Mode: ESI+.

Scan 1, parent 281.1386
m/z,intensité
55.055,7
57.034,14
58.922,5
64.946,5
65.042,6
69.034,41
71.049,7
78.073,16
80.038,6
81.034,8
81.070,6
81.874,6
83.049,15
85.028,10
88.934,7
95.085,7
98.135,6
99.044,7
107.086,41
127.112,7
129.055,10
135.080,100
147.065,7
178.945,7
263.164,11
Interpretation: The ion is C15H21O5+. (p = 1.00). Retention time: 4.7 min.
Ranked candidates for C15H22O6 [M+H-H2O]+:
- Cc1ccc(C2OC(CO)C(O)C(C(O)CO)O2)cc1C, p=27%
- Cc1ccc(C2OCC(O)C(C(O)C(O)CO)O2)cc1C, p=9%
- Cc1ccc(C2OCC(O)C(C(O)C(O)CO)O2)c(C)c1, p=7%
- something else, p=57%
Peak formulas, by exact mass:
- 147.065: C6H11O4+
- 135.080: C9H11O+
- 129.055: C6H9O3+
- 127.112: C8H15O+
- 107.086: C8H11+
- 99.044: C5H7O2+
- 95.085: C7H11+
- 85.028: C4H5O2+
- 83.049: C5H7O+
- 81.070: C6H9+
- 81.034: C5H5O+
- 71.049: C4H7O+
- 69.034: C4H5O+
- 57.034: C3H5O+
- 55.055: C4H7+

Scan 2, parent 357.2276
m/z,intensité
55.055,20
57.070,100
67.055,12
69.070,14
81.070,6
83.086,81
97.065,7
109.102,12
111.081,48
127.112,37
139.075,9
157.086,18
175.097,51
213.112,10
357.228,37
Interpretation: Best ion formula, uncertain: C19H33O6+. (p = 0.69). Retention time: 4.8 min.
Peak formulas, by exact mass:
- 357.228: C19H33O6+ (precursor)
- 213.112: C11H17O4+
- 175.097: C8H15O4+
- 157.086: C8H13O3+
- 139.075: C8H11O2+
- 127.112: C8H15O+
- 111.081: C7H11O+
- 109.102: C8H13+
- 97.065: C6H9O+
- 83.086: C6H11+
- 81.070: C6H9+
- 69.070: C5H9+
- 67.055: C5H7+
- 57.070: C4H9+
- 55.055: C4H7+

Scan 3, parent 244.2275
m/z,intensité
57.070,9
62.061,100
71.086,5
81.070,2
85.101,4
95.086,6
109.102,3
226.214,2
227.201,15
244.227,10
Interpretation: Neutral formula C14H29NO2 ([M+H]+); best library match N-lauroylethanolamine, SMILES CCCCCCCCCCCC(=O)NCCO. In shorthand, NAE 12:0. Branching and double-bond position are not determined by this spectrum. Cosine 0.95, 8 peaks. Retention time: 4.8 min.
Peak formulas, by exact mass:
- 244.227: C14H30NO2+ (precursor)
- 227.201: C14H27O2+ loss of NH3
- 109.102: C8H13+
- 95.086: C7H11+
- 81.070: C6H9+
- 71.086: C5H11+
- 62.061: C2H8NO+
- 57.070: C4H9+

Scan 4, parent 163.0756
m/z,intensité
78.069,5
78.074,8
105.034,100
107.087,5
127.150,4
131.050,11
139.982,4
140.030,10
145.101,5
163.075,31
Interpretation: The ion is C10H11O2+. Possibly formed in the source. (p = 0.94). Retention time: 4.8 min.
Peak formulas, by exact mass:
- 163.075: C10H11O2+ (precursor)
- 131.050: C9H7O+ loss of CH4O
- 107.087: C8H11+ loss of C2O2
- 105.034: C7H5O+ loss of C3H6O

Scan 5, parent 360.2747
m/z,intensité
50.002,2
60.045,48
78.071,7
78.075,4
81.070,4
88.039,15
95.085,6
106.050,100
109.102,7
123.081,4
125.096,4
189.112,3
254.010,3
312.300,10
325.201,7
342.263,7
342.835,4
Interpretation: Ion C19H38NO5+, likely [M+H]+ of C19H37NO5; structure open. Class: Carboxylic acids and derivatives. (p = 0.97). Retention time: 4.9 min.
Ranked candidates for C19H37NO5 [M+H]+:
- O=C(CCCCCCCCCCCCCCCO)NC(CO)C(=O)O (in silico), p=10%
- 3-hydroxyhexadecanoyl serine, CCCCCCCCCCCCCC(O)CC(=O)NC(CO)C(=O)O (in silico), p=4%
- something else, p=86%
Peak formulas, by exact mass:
- 342.263: C19H36NO4+ loss of H2O
- 125.096: C8H13O+
- 109.102: C8H13+
- 106.050: C3H8NO3+
- 95.085: C7H11+
- 88.039: C3H6NO2+
- 60.045: C2H6NO+

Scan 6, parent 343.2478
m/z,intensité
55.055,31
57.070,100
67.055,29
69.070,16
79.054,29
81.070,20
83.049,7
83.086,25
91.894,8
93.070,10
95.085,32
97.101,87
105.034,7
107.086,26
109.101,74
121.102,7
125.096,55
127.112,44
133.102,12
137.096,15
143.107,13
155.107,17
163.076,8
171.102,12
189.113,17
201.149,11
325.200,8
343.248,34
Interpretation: The ion is C19H35O5+. (p = 1.00). Retention time: 4.9 min.
Peak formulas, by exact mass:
- 343.248: C19H35O5+ (precursor)
- 201.149: C11H21O3+
- 189.113: C9H17O4+
- 171.102: C9H15O3+
- 163.076: C10H11O2+
- 155.107: C9H15O2+
- 143.107: C8H15O2+
- 137.096: C9H13O+
- 133.102: C10H13+
- 127.112: C8H15O+
- 125.096: C8H13O+
- 121.102: C9H13+
- 109.101: C8H13+
- 107.086: C8H11+
- 105.034: C7H5O+
- 97.101: C7H13+
- 95.085: C7H11+
- 93.070: C7H9+
- 83.086: C6H11+
- 83.049: C5H7O+
- 81.070: C6H9+
- 79.054: C6H7+
- 69.070: C5H9+
- 67.055: C5H7+
- 57.070: C4H9+
- 55.055: C4H7+

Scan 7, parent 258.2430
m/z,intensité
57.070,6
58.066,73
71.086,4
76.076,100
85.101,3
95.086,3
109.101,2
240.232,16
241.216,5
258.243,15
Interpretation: Ion C15H32NO2+, likely [M+H]+ of C15H31NO2; structure open. (p = 0.99). Retention time: 5.0 min.
Ranked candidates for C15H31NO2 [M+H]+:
- Lauric isopropanolamide, CCCCCCCCCCCC(=O)NCC(C)O, p=30%
- N-(3-hydroxypropyl)dodecanamide, CCCCCCCCCCCC(=O)NCCCO, p=3%
- something else, p=67%
Peak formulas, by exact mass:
- 258.243: C15H32NO2+ (precursor)
- 241.216: C15H29O2+ loss of NH3
- 240.232: C15H30NO+ loss of H2O
- 76.076: C3H10NO+
- 58.066: C3H8N+
- 57.070: C4H9+

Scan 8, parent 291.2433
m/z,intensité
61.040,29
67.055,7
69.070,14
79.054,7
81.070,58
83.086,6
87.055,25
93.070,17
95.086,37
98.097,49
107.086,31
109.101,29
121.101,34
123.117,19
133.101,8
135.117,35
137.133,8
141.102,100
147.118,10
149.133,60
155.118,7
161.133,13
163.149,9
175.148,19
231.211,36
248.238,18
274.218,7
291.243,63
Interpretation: Best ion formula, uncertain: C18H31N2O+. (p = 0.89). Retention time: 5.1 min.
Peak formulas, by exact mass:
- 291.243: C18H31N2O+ (precursor)
- 248.238: C17H30N+ loss of HNCO
- 231.211: C17H27+ loss of CH4N2O
- 175.148: C13H19+
- 163.149: C12H19+
- 161.133: C12H17+
- 155.118: C8H15N2O+
- 149.133: C11H17+
- 147.118: C11H15+
- 141.102: C7H13N2O+
- 137.133: C10H17+
- 135.117: C10H15+
- 133.101: C10H13+
- 123.117: C9H15+
- 121.101: C9H13+
- 109.101: C8H13+
- 107.086: C8H11+
- 98.097: C6H12N+
- 95.086: C7H11+
- 93.070: C7H9+
- 87.055: C3H7N2O+
- 83.086: C6H11+
- 81.070: C6H9+
- 79.054: C6H7+
- 69.070: C5H9+
- 67.055: C5H7+

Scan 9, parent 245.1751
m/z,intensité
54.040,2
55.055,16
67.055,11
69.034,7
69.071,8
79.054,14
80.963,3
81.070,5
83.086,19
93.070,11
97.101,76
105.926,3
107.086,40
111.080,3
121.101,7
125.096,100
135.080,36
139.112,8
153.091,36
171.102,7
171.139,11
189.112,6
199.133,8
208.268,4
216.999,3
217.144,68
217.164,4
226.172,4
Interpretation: [M+H]+ of Diethyl azelate (C13H24O4); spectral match. CCOC(=O)CCCCCCCC(=O)OCC. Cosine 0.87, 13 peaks. Retention time: 5.1 min.
Peak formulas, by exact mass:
- 217.144: C11H21O4+ loss of C2H4
- 199.133: C11H19O3+ loss of C2H6O
- 171.102: C9H15O3+ loss of C4H10O
- 125.096: C8H13O+
- 111.080: C7H11O+
- 107.086: C8H11+
- 97.101: C7H13+
- 93.070: C7H9+
- 83.086: C6H11+
- 81.070: C6H9+

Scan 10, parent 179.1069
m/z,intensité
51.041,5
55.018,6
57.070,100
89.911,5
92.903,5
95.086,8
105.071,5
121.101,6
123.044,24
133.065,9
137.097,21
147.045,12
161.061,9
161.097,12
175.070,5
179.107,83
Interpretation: Ion C11H15O2+, likely [M+H]+ of C11H14O2; structure open. (p = 0.95). Retention time: 5.2 min.
Peak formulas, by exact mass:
- 179.107: C11H15O2+ (precursor)
- 137.097: C9H13O+ loss of C2H2O
- 133.065: C9H9O+ loss of C2H6O
- 123.044: C7H7O2+ loss of C4H8
- 121.101: C9H13+ loss of C2H2O2
- 105.071: C8H9+ loss of C3H6O2
- 95.086: C7H11+ loss of C4H4O2
- 57.070: C4H9+
- 55.018: C3H3O+

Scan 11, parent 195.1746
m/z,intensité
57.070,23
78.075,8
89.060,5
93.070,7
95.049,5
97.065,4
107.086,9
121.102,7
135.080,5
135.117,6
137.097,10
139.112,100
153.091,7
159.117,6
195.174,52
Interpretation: The ion is C13H23O+. (p = 1.00). Retention time: 5.2 min.
Peak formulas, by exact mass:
- 195.174: C13H23O+ (precursor)
- 139.112: C9H15O+ loss of C4H8
- 137.097: C9H13O+ loss of C4H10
- 135.117: C10H15+ loss of C3H8O
- 121.102: C9H13+ loss of C4H10O
- 107.086: C8H11+ loss of C5H12O
- 97.065: C6H9O+ loss of C7H14
- 95.049: C6H7O+
- 93.070: C7H9+
- 57.070: C4H9+

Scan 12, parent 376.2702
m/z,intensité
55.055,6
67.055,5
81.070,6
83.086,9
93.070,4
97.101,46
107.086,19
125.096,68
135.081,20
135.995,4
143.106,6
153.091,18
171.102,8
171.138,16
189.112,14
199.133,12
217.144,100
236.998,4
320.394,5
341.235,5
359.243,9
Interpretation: Ion C19H38NO6+, likely [M+NH4]+ of C19H34O6; structure open. (p = 0.97). Retention time: 5.2 min.
Ranked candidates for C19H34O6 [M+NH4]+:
- CCOC(=O)CCCCCCCC(=O)OCCCCCCCC(=O)O (in silico), p=17%
- CCOC(=O)CCCCCCCOC(=O)CCCCCCCC(=O)O (in silico), p=3%
- something else, p=80%
Peak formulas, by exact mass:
- 359.243: C19H35O6+ loss of NH3
- 217.144: C11H21O4+
- 199.133: C11H19O3+
- 189.112: C9H17O4+
- 171.138: C10H19O2+
- 171.102: C9H15O3+
- 153.091: C9H13O2+
- 143.106: C8H15O2+
- 135.081: C9H11O+
- 125.096: C8H13O+
- 107.086: C8H11+
- 97.101: C7H13+
- 93.070: C7H9+
- 83.086: C6H11+
- 81.070: C6H9+
- 67.055: C5H7+
- 55.055: C4H7+

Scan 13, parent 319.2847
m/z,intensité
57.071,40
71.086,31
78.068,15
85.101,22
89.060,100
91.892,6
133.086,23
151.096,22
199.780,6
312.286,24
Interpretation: C18H38O4, seen as [M+H]+. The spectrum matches Triethylene Glycol Monododecyl Ether, CCCCCCCCCCCCOCCOCCOCCO (MSI level 2). Chain, branch and double-bond positions are not determined. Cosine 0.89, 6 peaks. Retention time: 5.2 min.
Peak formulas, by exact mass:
- 151.096: C6H15O4+
- 85.101: C6H13+
- 71.086: C5H11+
- 57.071: C4H9+

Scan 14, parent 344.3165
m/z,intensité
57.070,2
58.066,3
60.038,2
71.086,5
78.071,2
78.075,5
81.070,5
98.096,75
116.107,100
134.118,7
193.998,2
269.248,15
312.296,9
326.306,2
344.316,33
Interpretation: Ion C20H42NO3+, likely [M+H]+ of C20H41NO3; structure open. (p = 0.98). Retention time: 5.3 min.
Ranked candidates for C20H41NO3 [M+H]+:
- N,N-bis(2-hydroxypropyl)tetradecanamide, CCCCCCCCCCCCCC(=O)N(CC(C)O)CC(C)O, p=26%
- something else, p=74%
Peak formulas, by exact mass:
- 344.316: C20H42NO3+ (precursor)
- 269.248: C17H33O2+ loss of C3H9NO
- 134.118: C6H16NO2+
- 116.107: C6H14NO+
- 98.096: C6H12N+
- 81.070: C6H9+
- 71.086: C5H11+

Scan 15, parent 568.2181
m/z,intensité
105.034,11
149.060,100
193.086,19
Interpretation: Ion C30H34NO10+, likely [M+NH4]+ of C30H30O10; structure open. (p = 0.99). Retention time: 5.4 min.
Ranked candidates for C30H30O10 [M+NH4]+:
- O=C(OCCOCCOC(=O)c1ccccc1C(=O)OCCOCCOC(=O)c1ccccc1)c1ccccc1 (in silico), p=19%
- something else, p=81%
Peak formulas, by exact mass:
- 193.086: C11H13O3+
- 149.060: C9H9O2+
- 105.034: C7H5O+

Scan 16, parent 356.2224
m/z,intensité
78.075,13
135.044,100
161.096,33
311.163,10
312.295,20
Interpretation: The ion is C22H30NO3+. (p = 0.91). Retention time: 5.4 min.
Peak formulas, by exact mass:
- 161.096: C11H13O+
- 135.044: C8H7O2+

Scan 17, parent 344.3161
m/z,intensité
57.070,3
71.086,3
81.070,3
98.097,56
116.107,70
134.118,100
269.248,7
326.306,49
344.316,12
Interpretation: Ion C20H42NO3+, likely [M+H]+ of C20H41NO3; structure open. (p = 1.00). Retention time: 5.7 min.
Ranked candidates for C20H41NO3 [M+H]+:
- N,N-bis(2-hydroxypropyl)tetradecanamide, CCCCCCCCCCCCCC(=O)N(CC(C)O)CC(C)O, p=48%
- something else, p=52%
Peak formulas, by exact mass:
- 344.316: C20H42NO3+ (precursor)
- 326.306: C20H40NO2+ loss of H2O
- 269.248: C17H33O2+ loss of C3H9NO
- 134.118: C6H16NO2+
- 116.107: C6H14NO+
- 98.097: C6H12N+

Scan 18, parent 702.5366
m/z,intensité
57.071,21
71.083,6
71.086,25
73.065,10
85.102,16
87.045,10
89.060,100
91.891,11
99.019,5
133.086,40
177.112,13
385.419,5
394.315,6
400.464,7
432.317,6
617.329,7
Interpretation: Ion C35H76NO12+, likely [M+NH4]+ of C35H72O12; structure open. Class: Organooxygen compounds. (p = 0.91). Retention time: 5.8 min.
Ranked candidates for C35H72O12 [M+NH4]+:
- CCCCCCCCCCCCCOCCOCCOCCOCCOCCOCCOCCOCCOCCOCCOCCO, p=30%
- CC(C)CCCCCCCCCCOCCOCCOCCOCCOCCOCCOCCOCCOCCOCCOCCO, p=8%
- something else, p=62%
Peak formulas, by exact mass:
- 177.112: C8H17O4+
- 133.086: C6H13O3+
- 89.060: C4H9O2+
- 87.045: C4H7O2+
- 85.102: C6H13+
- 73.065: C4H9O+
- 71.086: C5H11+
- 57.071: C4H9+

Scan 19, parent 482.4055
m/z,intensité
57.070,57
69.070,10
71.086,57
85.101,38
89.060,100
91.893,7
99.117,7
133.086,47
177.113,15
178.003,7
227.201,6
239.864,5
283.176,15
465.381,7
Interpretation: Ion C25H56NO7+, likely [M+NH4]+ of C25H52O7; structure open. (p = 0.97). Retention time: 5.8 min.
Ranked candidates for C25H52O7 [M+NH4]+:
- CCCCCCCCCCCCCOCCOCCOCCOCCOCCOCCO, p=30%
- CC(C)CCCCCCCCCCOCCOCCOCCOCCOCCOCCO, p=11%
- something else, p=59%
Peak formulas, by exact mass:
- 283.176: C12H27O7+
- 227.201: C14H27O2+
- 99.117: C7H15+
- 85.101: C6H13+
- 71.086: C5H11+
- 69.070: C5H9+
- 57.070: C4H9+

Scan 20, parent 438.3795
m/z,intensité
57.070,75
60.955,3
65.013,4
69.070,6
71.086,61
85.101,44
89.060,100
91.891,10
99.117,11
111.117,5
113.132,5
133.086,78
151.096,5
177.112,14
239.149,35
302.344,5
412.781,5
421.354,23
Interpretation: Ion C23H52NO6+, likely [M+NH4]+ of C23H48O6; structure open. (p = 0.98). Retention time: 5.8 min.
Ranked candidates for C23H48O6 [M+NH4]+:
- 2-[2-[2-[2-(2-tridecoxyethoxy)ethoxy]ethoxy]ethoxy]ethanol, CCCCCCCCCCCCCOCCOCCOCCOCCOCCO, p=30%
- something else, p=70%
Peak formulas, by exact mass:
- 421.354: C23H49O6+ loss of NH3
- 239.149: C10H23O6+
- 151.096: C6H15O4+
- 113.132: C8H17+
- 111.117: C8H15+
- 99.117: C7H15+
- 85.101: C6H13+
- 71.086: C5H11+
- 69.070: C5H9+
- 57.070: C4H9+

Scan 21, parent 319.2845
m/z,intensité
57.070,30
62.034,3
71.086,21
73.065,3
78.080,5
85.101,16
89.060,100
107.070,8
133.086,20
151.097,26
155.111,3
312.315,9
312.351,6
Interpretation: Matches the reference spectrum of Triethylene Glycol Monododecyl Ether. Formula C18H38O4, ion [M+H]+, structure CCCCCCCCCCCCOCCOCCOCCO. The spectrum does not place double bonds or branches. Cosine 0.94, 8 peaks. Retention time: 5.9 min.
Peak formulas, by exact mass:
- 151.097: C6H15O4+
- 107.070: C4H11O3+
- 85.101: C6H13+
- 73.065: C4H9O+
- 71.086: C5H11+
- 57.070: C4H9+

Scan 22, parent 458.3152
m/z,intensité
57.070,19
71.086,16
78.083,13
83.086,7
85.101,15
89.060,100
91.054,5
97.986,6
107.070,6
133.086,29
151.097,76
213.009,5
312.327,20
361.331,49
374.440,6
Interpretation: The ion is C21H48NO7S+. (p = 0.93). Retention time: 6.2 min.
Peak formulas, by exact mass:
- 312.327: C20H42NO+
- 151.097: C6H15O4+
- 133.086: C6H13O3+
- 107.070: C4H11O3+
- 91.054: C7H7+
- 89.060: C4H9O2+
- 85.101: C6H13+
- 83.086: C6H11+
- 71.086: C5H11+
- 57.070: C4H9+

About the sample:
Organism: Homo sapiens
Acquired on: Q Exactive
Material: skin swab
Title: Pharm vs Control Skin study
Tags: Skin, Metabolomics, Drugs
